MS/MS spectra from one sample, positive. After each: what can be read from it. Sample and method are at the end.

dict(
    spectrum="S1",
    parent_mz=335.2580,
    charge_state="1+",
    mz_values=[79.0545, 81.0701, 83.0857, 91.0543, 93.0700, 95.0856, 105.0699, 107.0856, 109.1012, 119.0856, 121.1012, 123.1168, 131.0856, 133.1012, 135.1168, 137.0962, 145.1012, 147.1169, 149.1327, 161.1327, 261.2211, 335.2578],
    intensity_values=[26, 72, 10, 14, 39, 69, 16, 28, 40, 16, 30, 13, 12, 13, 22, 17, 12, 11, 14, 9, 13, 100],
    assignment=["C6H7+", "C6H9+", "C6H11+", "C7H7+", "C7H9+", "C7H11+", "C8H9+", "C8H11+", "C8H13+", "C9H11+", "C9H13+", "C9H15+", "C10H11+", "C10H13+", "C10H15+", "C9H13O+ loss of C12H22O2", "C11H13+ loss of C10H22O3", "C11H15+ loss of C10H20O3", "C11H17+ loss of C10H18O3", "C12H17+ loss of C9H18O3", "C18H29O+ loss of C3H6O2", "C21H35O3+ precursor"]
)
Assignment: The ion is C21H35O3+. Retention 5.1 min.

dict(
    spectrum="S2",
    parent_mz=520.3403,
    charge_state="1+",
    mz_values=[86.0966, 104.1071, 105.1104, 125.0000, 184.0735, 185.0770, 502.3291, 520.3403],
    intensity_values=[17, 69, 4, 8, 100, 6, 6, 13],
    assignment=["C5H12N+", "C5H14NO+", "", "C2H6O4P+", "C5H15NO4P+", "", "C26H49NO6P+ loss of H2O", "C26H51NO7P+ precursor"]
)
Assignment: Level 3: LPC 18:2 | C26H50NO7P | [M+H]+. Retention 5.1 min.

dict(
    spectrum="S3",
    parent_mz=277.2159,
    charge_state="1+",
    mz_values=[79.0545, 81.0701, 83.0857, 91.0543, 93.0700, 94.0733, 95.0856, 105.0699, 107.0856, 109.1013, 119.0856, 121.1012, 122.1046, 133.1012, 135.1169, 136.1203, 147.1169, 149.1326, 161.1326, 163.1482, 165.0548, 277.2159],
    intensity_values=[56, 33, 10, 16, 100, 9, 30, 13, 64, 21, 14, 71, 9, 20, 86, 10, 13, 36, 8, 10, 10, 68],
    assignment=["C6H7+ loss of C12H22O2", "C6H9+ loss of C12H20O2", "C6H11+ loss of C12H18O2", "C7H7+ loss of C11H22O2", "C7H9+ loss of C11H20O2", "", "C7H11+ loss of C11H18O2", "C8H9+ loss of C10H20O2", "C8H11+ loss of C10H18O2", "C8H13+ loss of C10H16O2", "C9H11+ loss of C9H18O2", "C9H13+ loss of C9H16O2", "", "C10H13+ loss of C8H16O2", "C10H15+ loss of C8H14O2", "", "C11H15+ loss of C7H14O2", "C11H17+ loss of C7H12O2", "C12H17+ loss of C6H12O2", "C12H19+ loss of C6H10O2", "", "C18H29O2+ precursor"]
)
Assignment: The ion is C18H29O2+. Retention 5.1 min.

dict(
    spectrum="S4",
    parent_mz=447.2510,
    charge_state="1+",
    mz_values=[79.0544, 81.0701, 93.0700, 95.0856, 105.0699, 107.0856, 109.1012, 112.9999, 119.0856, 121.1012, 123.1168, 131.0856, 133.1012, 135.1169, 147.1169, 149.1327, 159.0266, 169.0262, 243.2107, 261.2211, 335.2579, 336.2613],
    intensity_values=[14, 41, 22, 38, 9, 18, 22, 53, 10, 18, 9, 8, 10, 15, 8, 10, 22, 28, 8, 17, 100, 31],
    assignment=["C6H7+", "C6H9+", "C7H9+", "C7H11+", "C8H9+", "C8H11+", "C8H13+", "CH6O4P+", "C9H11+", "C9H13+", "C9H15+", "C10H11+", "C10H13+", "C10H15+", "C11H15+", "C11H17+", "", "C4H10O5P+", "C18H27+", "C18H29O+ loss of C4H11O6P", "C21H35O3+ loss of CH5O4P", ""]
)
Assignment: Likely formula C22H39O7P ([M+H]+, ion C22H40O7P+). Likely class: Glycerophospholipids. Retention 5.1 min.
Ranked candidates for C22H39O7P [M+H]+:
  0.11 CCC=CCC=CCC=CCCCCCCCC(=O)OCC(O)COP(=O)(O)OC (in silico)
  0.04 CCC=CCC=CCC=CCCCCCCCC(=O)OC(CO)COP(=O)(O)OC (in silico)
  0.85 none of these

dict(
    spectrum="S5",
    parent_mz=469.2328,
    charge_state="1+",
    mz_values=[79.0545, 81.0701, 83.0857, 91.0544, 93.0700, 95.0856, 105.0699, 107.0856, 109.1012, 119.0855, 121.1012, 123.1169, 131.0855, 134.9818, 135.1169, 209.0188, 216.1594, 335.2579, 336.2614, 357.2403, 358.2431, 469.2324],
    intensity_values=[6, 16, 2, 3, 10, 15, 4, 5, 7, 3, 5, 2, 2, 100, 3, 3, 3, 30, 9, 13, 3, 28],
    assignment=["C6H7+", "C6H9+", "", "", "C7H9+", "C7H11+", "", "C8H11+", "C8H13+", "", "C9H13+", "", "", "CH5NaO4P+", "", "", "", "C21H35O3+ loss of CH4NaO4P", "", "", "", "C22H39NaO7P+ precursor"]
)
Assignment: Likely formula C22H39O7P ([M+Na]+, ion C22H39NaO7P+). Retention 5.1 min.

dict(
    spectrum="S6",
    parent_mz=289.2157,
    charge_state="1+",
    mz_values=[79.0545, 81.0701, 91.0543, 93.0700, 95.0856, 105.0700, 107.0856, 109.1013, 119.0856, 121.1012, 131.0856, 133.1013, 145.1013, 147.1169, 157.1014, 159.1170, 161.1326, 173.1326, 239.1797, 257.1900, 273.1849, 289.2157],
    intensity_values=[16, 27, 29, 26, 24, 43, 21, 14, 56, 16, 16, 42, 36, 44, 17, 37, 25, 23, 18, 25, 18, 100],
    assignment=["C6H7+", "C6H9+", "C7H7+ loss of C12H22O2", "C7H9+ loss of C12H20O2", "C7H11+ loss of C12H18O2", "C8H9+ loss of C11H20O2", "C8H11+ loss of C11H18O2", "C8H13+ loss of C11H16O2", "C9H11+ loss of C10H18O2", "C9H13+ loss of C10H16O2", "C10H11+ loss of C9H18O2", "C10H13+ loss of C9H16O2", "C11H13+ loss of C8H16O2", "C11H15+ loss of C8H14O2", "C12H13+ loss of C7H16O2", "C12H15+ loss of C7H14O2", "C12H17+ loss of C7H12O2", "C13H17+ loss of C6H12O2", "C18H23+ loss of CH6O2", "C18H25O+ loss of CH4O", "C18H25O2+ loss of CH4", "C19H29O2+ precursor"]
)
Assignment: The ion is C19H29O2+. Retention 5.1 min.

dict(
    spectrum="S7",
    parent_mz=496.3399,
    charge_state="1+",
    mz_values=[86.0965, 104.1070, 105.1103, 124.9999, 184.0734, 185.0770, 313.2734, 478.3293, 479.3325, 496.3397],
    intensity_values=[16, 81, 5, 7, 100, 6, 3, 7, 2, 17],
    assignment=["C5H12N+", "C5H14NO+", "", "C2H6O4P+", "C5H15NO4P+", "", "", "C24H49NO6P+ loss of H2O", "", "C24H51NO7P+ precursor"]
)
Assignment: lysophosphatidylcholine; LPC 16:0; C24H50NO7P; [M+H]+. Retention 5.1 min.

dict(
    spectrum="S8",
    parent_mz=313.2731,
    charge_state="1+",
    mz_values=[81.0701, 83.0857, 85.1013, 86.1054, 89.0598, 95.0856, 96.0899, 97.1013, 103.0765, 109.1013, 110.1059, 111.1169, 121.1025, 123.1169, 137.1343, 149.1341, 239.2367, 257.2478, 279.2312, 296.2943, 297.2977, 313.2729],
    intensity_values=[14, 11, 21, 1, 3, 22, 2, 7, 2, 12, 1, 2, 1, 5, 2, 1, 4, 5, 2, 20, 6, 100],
    assignment=["C6H9+", "C6H11+", "C6H13+", "", "", "C7H11+", "", "C7H13+", "", "C8H13+", "", "C8H15+", "", "C9H15+ loss of C10H22O3", "", "", "C16H31O+ loss of C3H6O2", "C16H33O2+ loss of C3H4O", "C18H31O2+ loss of CH6O", "", "", "C19H37O3+ precursor"]
)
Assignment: The ion is C19H37O3+. Possibly formed in the source. Retention 5.2 min.

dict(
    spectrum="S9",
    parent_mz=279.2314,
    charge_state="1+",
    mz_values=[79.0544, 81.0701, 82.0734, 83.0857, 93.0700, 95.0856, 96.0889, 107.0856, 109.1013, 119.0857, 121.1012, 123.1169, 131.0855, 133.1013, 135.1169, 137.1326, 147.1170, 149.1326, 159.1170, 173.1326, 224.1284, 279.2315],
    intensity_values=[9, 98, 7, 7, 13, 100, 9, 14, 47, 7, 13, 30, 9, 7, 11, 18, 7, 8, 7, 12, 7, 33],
    assignment=["C6H7+", "C6H9+ loss of C12H22O2", "", "C6H11+ loss of C12H20O2", "C7H9+ loss of C11H22O2", "C7H11+ loss of C11H20O2", "", "C8H11+ loss of C10H20O2", "C8H13+ loss of C10H18O2", "C9H11+ loss of C9H20O2", "C9H13+ loss of C9H18O2", "C9H15+ loss of C9H16O2", "C10H11+ loss of C8H20O2", "C10H13+ loss of C8H18O2", "C10H15+ loss of C8H16O2", "C10H17+ loss of C8H14O2", "C11H15+ loss of C7H16O2", "C11H17+ loss of C7H14O2", "", "", "", "C18H31O2+ precursor"]
)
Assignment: Lipid FA 18:3 (C18H30O2, [M+H]+), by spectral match. The chain is known only by its carbons and double bonds. Compound class: fatty acid. Retention 5.2 min.

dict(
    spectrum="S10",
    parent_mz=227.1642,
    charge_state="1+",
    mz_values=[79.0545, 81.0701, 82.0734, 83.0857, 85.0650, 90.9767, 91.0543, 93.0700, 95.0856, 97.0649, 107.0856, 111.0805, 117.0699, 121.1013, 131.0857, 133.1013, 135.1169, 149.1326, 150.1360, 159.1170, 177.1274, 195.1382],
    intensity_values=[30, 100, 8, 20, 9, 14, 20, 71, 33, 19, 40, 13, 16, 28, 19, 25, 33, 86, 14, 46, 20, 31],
    assignment=["C6H7+ loss of C7H16O3", "C6H9+ loss of C7H14O3", "", "C6H11+ loss of C7H12O3", "C5H9O+ loss of C8H14O2", "", "C7H7+ loss of C6H16O3", "C7H9+ loss of C6H14O3", "C7H11+ loss of C6H12O3", "C6H9O+ loss of C7H14O2", "C8H11+ loss of C5H12O3", "C7H11O+ loss of C6H12O2", "C9H9+ loss of C4H14O3", "C9H13+ loss of C4H10O3", "C10H11+ loss of C3H12O3", "C10H13+ loss of C3H10O3", "C10H15+ loss of C3H8O3", "C11H17+ loss of C2H6O3", "", "C12H15+ loss of CH8O3", "C12H17O+ loss of CH6O2", "C12H19O2+ loss of CH4O"]
)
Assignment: The ion is C13H23O3+. Retention 5.2 min.

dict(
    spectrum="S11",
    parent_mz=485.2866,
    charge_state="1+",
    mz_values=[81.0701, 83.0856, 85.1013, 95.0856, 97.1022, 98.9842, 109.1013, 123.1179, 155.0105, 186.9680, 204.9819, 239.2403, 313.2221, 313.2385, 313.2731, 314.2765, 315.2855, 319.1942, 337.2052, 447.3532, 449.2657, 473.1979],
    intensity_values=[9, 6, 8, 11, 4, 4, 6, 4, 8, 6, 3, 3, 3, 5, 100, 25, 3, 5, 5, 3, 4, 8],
    assignment=["", "", "", "", "", "", "C8H13+", "", "C3H8O5P+", "", "", "", "", "", "C19H37O3+ loss of C3H9O6P", "", "", "", "", "", "C22H42O7P+ loss of 2 H2O", ""]
)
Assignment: Tentative: LPG 16:0 (C22H45O9P, [M+H]+). Compound class: lysophosphatidylglycerol. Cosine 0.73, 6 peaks. Retention 5.2 min.

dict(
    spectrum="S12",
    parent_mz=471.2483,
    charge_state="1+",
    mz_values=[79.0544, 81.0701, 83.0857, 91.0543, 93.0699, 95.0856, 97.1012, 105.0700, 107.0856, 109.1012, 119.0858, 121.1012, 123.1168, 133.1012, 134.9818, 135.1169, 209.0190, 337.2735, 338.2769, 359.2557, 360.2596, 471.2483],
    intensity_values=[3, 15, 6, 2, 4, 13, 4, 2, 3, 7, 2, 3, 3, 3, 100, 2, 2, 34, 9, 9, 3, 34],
    assignment=["", "C6H9+", "C6H11+", "", "C7H9+", "C7H11+", "", "", "", "C8H13+", "", "", "", "", "CH5NaO4P+", "", "", "C21H37O3+ loss of CH4NaO4P", "", "C21H36NaO3+ loss of CH5O4P", "", "C22H41NaO7P+ precursor"]
)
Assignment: Likely formula C22H41O7P ([M+Na]+, ion C22H41NaO7P+). Likely class: Glycerophospholipids. Retention 5.3 min.
Ranked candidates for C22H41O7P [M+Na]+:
  0.43 CCCCCC=CCC=CCCCCCCCC(=O)OCC(O)COP(=O)(O)OC
  0.06 CCCCCC=CCC=CCCCCCCCC(=O)OC(CO)COP(=O)(O)OC (in silico)
  0.51 none of these

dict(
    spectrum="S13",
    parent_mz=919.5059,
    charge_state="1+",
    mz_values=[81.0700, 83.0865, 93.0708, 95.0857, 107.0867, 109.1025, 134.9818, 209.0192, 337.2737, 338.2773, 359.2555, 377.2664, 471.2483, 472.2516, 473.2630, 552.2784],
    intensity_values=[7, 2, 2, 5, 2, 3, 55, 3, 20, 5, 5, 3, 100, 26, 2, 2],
    assignment=["C6H9+", "", "", "C7H11+", "", "", "CH5NaO4P+", "", "C21H37O3+", "", "C21H36NaO3+", "", "C22H41NaO7P+", "", "", ""]
)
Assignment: The ion is C44H82NaO14P2+. Retention 5.3 min.

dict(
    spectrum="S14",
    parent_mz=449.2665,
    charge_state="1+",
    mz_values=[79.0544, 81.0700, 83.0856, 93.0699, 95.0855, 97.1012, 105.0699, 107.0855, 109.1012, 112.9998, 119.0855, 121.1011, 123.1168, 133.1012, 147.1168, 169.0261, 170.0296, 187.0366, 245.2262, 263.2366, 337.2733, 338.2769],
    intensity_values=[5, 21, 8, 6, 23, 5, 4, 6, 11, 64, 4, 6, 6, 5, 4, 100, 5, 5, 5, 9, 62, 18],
    assignment=["C6H7+", "C6H9+", "C6H11+", "C7H9+", "C7H11+", "C7H13+", "", "C8H11+", "C8H13+", "CH6O4P+", "C9H11+", "C9H13+", "C9H15+", "C10H13+", "", "C4H10O5P+", "", "C4H12O6P+", "C18H29+", "C18H31O+ loss of C4H11O6P", "C21H37O3+ loss of CH5O4P", ""]
)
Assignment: Likely formula C22H41O7P ([M+H]+, ion C22H42O7P+). Likely class: Glycerophospholipids. Retention 5.3 min.
Ranked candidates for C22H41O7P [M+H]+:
  0.44 CCCCCC=CCC=CCCCCCCCC(=O)OCC(O)COP(=O)(O)OC
  0.05 CCCCCC=CCC=CCCCCCCCC(=O)OC(CO)COP(=O)(O)OC (in silico)
  0.51 none of these

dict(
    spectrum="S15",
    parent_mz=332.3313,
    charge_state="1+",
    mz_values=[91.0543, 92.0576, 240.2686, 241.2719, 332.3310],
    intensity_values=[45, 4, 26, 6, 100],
    assignment=["C7H7+", "", "C16H34N+ loss of C7H8", "", "C23H42N+ precursor"]
)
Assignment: Benzyl-dimethyl-tetradecylammonium, CCCCCCCCCCCCCC[N+](C)(C)Cc1ccccc1 or a close isomer (C23H42N, [M]+). Likely class: Benzene and substituted derivatives. Retention 5.4 min.
Ranked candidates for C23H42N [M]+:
  0.94 Benzyl-dimethyl-tetradecylammonium, CCCCCCCCCCCCCC[N+](C)(C)Cc1ccccc1
  0.06 none of these

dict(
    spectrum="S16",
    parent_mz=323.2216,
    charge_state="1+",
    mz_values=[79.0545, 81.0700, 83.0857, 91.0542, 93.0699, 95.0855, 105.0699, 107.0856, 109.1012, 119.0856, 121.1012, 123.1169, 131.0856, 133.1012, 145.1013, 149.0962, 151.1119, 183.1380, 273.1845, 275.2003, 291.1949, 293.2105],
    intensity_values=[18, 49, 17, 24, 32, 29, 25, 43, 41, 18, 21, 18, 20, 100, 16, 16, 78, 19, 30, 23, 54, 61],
    assignment=["C6H7+", "C6H9+", "C6H11+", "C7H7+", "C7H9+", "C7H11+", "C8H9+", "C8H11+", "C8H13+", "C9H11+", "C9H13+", "C9H15+", "C10H11+ loss of C9H20O4", "C10H13+ loss of C9H18O4", "C11H13+ loss of C8H18O4", "C10H13O+ loss of C9H18O3", "C10H15O+ loss of C9H16O3", "C11H19O2+ loss of C8H12O2", "C18H25O2+ loss of CH6O2", "C18H27O2+ loss of CH4O2", "C18H27O3+ loss of CH4O", "C18H29O3+ loss of CH2O"]
)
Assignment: Likely formula C19H30O4 ([M+H]+, ion C19H31O4+). Retention 5.4 min.

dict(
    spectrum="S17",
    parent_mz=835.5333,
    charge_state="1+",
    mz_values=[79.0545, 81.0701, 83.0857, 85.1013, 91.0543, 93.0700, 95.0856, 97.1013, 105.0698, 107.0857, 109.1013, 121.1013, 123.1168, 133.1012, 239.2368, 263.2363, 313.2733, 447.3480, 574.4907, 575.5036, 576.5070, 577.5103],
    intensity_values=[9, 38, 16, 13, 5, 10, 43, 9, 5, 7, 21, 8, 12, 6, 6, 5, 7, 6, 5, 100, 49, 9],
    assignment=["C6H7+", "C6H9+", "C6H11+", "C6H13+", "C7H7+", "C7H9+", "C7H11+", "C7H13+", "C8H9+", "C8H11+", "C8H13+", "C9H13+", "C9H15+", "C10H13+", "C16H31O+", "C18H31O+", "C19H37O3+", "C28H47O4+", "", "C37H67O4+", "", ""]
)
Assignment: Likely formula C43H79O13P ([M+H]+, ion C43H80O13P+). Likely class: Glycerophospholipids. Retention 5.4 min.

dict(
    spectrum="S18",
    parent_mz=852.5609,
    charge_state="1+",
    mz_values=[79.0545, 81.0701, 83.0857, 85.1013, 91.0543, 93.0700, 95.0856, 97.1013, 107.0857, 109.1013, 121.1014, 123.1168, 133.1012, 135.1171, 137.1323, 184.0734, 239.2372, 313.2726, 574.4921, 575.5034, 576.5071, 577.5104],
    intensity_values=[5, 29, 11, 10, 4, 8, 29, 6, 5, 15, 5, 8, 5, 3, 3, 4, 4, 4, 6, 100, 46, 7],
    assignment=["C6H7+", "C6H9+", "C6H11+", "C6H13+", "", "C7H9+", "C7H11+", "C7H13+", "C8H11+", "C8H13+", "C9H13+", "C9H15+", "C10H13+", "", "", "", "", "C19H37O3+", "", "C37H67O4+", "", ""]
)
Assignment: [M+NH4]+ of PI 34:2, C43H79O13P (rule-based lipid annotation). Retention 5.5 min.

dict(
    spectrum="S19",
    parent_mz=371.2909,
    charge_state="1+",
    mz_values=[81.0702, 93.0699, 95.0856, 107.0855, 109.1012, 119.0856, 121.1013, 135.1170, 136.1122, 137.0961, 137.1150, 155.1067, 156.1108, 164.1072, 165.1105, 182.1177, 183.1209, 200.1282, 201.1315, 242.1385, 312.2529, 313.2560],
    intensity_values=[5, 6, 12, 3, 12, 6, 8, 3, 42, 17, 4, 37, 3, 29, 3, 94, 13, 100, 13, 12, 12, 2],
    assignment=["C6H9+", "C7H9+", "C7H11+", "", "C8H13+", "C9H11+", "C9H13+", "", "C9H14N+", "C9H13O+", "", "C9H15O2+", "", "C10H14NO+", "", "C10H16NO2+ loss of C10H23NO2", "", "C10H18NO3+ loss of C10H21NO", "", "C12H20NO4+ loss of C8H19N", "C18H34NO3+ loss of C2H5NO", ""]
)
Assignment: The ion is C20H39N2O4+. Likely class: Fatty Acyls. Retention 5.5 min.

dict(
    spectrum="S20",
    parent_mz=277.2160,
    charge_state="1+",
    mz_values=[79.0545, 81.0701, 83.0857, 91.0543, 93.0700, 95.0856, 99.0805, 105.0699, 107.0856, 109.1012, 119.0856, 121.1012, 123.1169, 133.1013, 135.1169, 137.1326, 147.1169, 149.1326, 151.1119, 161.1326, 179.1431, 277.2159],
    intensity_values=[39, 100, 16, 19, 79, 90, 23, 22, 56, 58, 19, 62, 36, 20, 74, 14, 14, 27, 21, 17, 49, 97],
    assignment=["C6H7+ loss of C12H22O2", "C6H9+ loss of C12H20O2", "C6H11+ loss of C12H18O2", "C7H7+ loss of C11H22O2", "C7H9+ loss of C11H20O2", "C7H11+ loss of C11H18O2", "C6H11O+ loss of C12H18O", "C8H9+ loss of C10H20O2", "C8H11+ loss of C10H18O2", "C8H13+ loss of C10H16O2", "C9H11+ loss of C9H18O2", "C9H13+ loss of C9H16O2", "C9H15+ loss of C9H14O2", "C10H13+ loss of C8H16O2", "C10H15+ loss of C8H14O2", "C10H17+ loss of C8H12O2", "C11H15+ loss of C7H14O2", "C11H17+ loss of C7H12O2", "C10H15O+ loss of C8H14O", "C12H17+ loss of C6H12O2", "C12H19O+ loss of C6H10O", "C18H29O2+ precursor"]
)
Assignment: The ion is C18H29O2+. Retention 5.5 min.

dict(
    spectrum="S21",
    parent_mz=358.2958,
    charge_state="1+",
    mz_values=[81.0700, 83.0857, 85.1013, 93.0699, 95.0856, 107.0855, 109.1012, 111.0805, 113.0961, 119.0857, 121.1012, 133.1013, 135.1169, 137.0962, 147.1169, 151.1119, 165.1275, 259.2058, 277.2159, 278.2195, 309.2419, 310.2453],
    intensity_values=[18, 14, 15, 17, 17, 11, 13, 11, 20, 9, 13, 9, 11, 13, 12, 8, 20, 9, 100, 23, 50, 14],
    assignment=["C6H9+", "C6H11+", "C6H13+", "C7H9+", "C7H11+", "C8H11+", "C8H13+", "C7H11O+", "C7H13O+", "C9H11+", "C9H13+", "C10H13+", "C10H15+", "C9H13O+", "C11H15+", "C10H15O+", "C11H17O+ loss of C9H23NO3", "C18H27O+ loss of C2H13NO3", "C18H29O2+ loss of C2H11NO2", "", "C19H33O3+ loss of CH7NO", ""]
)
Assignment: Likely formula C20H36O4 ([M+NH4]+, ion C20H40NO4+). Retention 5.6 min.
Ranked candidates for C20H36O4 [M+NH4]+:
  0.10 dimethyl (E)-octadec-9-enedioate, COC(=O)CCCCCCCC=CCCCCCCCC(=O)OC
  0.90 none of these

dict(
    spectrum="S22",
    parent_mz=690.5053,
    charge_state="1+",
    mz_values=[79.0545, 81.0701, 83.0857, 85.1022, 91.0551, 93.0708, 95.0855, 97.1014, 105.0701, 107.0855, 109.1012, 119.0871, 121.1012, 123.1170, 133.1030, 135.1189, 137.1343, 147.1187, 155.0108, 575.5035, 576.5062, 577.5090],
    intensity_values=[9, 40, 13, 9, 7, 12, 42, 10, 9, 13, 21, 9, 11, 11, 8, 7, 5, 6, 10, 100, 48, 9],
    assignment=["C6H7+", "C6H9+", "C6H11+", "C6H13+", "C7H7+", "C7H9+", "C7H11+", "C7H13+", "C8H9+", "C8H11+", "C8H13+", "", "C9H13+", "C9H15+", "", "", "", "", "C3H8O5P+", "", "", ""]
)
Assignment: The ion is C37H73NO8P+. Likely class: Glycerophospholipids. Retention 5.9 min.

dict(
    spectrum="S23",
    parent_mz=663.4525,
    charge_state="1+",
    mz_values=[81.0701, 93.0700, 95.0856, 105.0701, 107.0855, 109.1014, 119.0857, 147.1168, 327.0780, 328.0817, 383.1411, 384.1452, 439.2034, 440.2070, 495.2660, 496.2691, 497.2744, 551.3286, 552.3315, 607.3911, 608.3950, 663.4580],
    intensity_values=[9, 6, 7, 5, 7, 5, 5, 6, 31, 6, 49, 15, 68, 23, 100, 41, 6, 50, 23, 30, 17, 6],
    assignment=["", "", "", "", "", "", "", "", "C18H16O4P+", "", "C22H24O4P+", "", "C26H32O4P+", "", "C30H40O4P+ loss of C12H24", "", "", "C34H48O4P+ loss of C8H16", "", "C38H56O4P+ loss of C4H8", "", "C42H64O4P+ precursor"]
)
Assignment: [M+H]+ of C42H63O4P. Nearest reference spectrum Tris(2,4-di-tert-butylphenyl)phosphate, CC(C)(C)c1ccc(OP(=O)(Oc2ccc(C(C)(C)C)cc2C(C)(C)C)Oc2ccc(C(C)(C)C)cc2C(C)(C)C)c(C(C)(C)C)c1; the fit is partial, so an isomer is as likely. Class: Organic phosphoric acids and derivatives. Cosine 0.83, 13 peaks. Retention 5.9 min.

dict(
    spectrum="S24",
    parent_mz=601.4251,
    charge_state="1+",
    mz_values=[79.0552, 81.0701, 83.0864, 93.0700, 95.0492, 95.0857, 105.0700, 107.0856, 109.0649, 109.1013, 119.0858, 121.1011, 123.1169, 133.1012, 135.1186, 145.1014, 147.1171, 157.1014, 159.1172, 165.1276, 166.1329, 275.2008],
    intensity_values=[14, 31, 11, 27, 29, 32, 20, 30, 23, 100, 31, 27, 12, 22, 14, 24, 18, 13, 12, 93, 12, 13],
    assignment=["C6H7+", "C6H9+", "C6H11+", "C7H9+", "C6H7O+", "C7H11+", "C8H9+", "C8H11+", "C7H9O+", "C8H13+", "C9H11+", "C9H13+", "C9H15+", "C10H13+", "", "C11H13+", "C11H15+", "C12H13+", "C12H15+", "C11H17O+", "", "C18H27O2+"]
)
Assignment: The ion is C40H57O4+. Likely class: Prenol lipids. Retention 6.0 min.

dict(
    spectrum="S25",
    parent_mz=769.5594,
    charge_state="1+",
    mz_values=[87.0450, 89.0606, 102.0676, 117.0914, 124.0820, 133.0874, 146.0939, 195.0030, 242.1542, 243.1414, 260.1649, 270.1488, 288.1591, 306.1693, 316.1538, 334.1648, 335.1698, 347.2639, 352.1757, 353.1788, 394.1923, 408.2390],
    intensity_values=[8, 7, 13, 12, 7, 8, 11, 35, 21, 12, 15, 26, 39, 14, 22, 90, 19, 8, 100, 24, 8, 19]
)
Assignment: No annotation. Retention 6.1 min.

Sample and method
Sample origin: Zea mays with Bacillus subtilis
MS platform: Q-Exactive
Preparation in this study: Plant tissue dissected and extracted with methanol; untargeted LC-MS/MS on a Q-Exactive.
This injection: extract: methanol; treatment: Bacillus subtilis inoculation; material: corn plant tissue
Title: Corn-Bacillus Interaction V
Tags: Metabolomics, LC-MS/MS, Corn, Plant Microbe interaction
